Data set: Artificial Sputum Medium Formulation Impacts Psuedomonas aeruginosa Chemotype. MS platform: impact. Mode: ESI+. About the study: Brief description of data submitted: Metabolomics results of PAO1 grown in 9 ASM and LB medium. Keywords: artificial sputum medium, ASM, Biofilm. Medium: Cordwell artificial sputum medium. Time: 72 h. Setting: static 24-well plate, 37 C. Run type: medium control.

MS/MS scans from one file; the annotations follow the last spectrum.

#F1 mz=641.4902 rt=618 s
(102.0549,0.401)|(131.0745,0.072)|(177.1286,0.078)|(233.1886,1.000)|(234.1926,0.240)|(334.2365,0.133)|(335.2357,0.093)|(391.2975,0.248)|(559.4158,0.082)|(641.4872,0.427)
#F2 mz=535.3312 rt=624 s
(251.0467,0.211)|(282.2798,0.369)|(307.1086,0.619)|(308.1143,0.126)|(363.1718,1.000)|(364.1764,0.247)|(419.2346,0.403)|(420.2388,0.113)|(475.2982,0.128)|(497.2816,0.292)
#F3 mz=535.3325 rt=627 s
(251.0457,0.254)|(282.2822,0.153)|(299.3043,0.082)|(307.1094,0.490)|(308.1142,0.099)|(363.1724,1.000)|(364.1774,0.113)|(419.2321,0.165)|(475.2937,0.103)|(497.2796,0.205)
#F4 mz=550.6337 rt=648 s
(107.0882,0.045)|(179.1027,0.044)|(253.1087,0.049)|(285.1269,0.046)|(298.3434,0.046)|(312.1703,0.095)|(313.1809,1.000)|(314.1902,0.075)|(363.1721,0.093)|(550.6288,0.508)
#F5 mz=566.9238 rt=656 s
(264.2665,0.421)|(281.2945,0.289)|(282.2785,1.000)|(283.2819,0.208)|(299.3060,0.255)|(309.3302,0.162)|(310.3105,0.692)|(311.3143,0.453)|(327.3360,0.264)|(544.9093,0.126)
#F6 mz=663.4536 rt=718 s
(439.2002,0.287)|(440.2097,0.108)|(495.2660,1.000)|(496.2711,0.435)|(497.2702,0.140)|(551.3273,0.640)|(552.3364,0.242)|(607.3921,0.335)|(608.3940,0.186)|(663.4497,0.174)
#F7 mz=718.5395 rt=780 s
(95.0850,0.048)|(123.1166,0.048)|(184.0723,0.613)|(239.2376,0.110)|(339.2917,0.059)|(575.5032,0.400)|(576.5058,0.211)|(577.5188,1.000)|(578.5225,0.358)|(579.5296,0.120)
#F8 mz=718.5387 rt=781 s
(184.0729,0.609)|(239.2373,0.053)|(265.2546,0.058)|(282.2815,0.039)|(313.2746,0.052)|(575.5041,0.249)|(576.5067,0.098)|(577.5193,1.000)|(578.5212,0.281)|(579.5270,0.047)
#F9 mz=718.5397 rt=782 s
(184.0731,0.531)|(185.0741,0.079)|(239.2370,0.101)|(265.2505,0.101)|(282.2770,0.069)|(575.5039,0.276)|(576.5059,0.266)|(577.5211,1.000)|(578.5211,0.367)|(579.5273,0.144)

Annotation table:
F1 (641.4902): Not annotated.
F2 (535.3312): Unknown.
F3 (535.3325): Unknown.
F4 (550.6337): No annotation.
F5 (566.9238): No confident match or formula.
F6 (663.4536): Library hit: Tris(2,4-di-tert-butylphenyl)phosphate; C42H63O4P; [M+H]+; CC(C)(C)c1ccc(OP(=O)(Oc2ccc(C(C)(C)C)cc2C(C)(C)C)Oc2ccc(C(C)(C)C)cc2C(C)(C)C)c(C(C)(C)C)c1. Regioisomers cannot be ruled out by MS2.
Peaks:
- 439.2002 = C26H32O4P+
- 440.2097 = C26H33O4P+•
- 495.2660 = C30H40O4P+
- 551.3273 = C34H48O4P+
- 552.3364 = C34H49O4P+•
- 607.3921 = C38H56O4P+
- 608.3940 = C38H57O4P+•
- 663.4497 = C42H64O4P+ (precursor)
F7 (718.5395): The ion is C39H77NO8P+. Likely class: Glycerophospholipids.
Peaks:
- 95.0850 = C7H11+
- 123.1166 = C9H15+
- 184.0723 = C5H15NO4P+
- 239.2376 = C16H31O+
- 575.5032 = C37H67O4+
- 577.5188 = C37H69O4+
F8 (718.5387): The ion is C39H77NO8P+. Likely class: Glycerophospholipids.
Peaks:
- 184.0729 = C5H15NO4P+
- 239.2373 = C16H31O+
- 313.2746 = C19H37O3+
- 575.5041 = C37H67O4+
- 577.5193 = C37H69O4+
F9 (718.5397): The ion is C39H77NO8P+. Likely class: Glycerophospholipids.
Peaks:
- 184.0731 = C5H15NO4P+
- 239.2370 = C16H31O+
- 265.2505 = C18H33O+
- 282.2770 = C18H36NO+
- 575.5039 = C37H67O4+
- 577.5211 = C37H69O4+
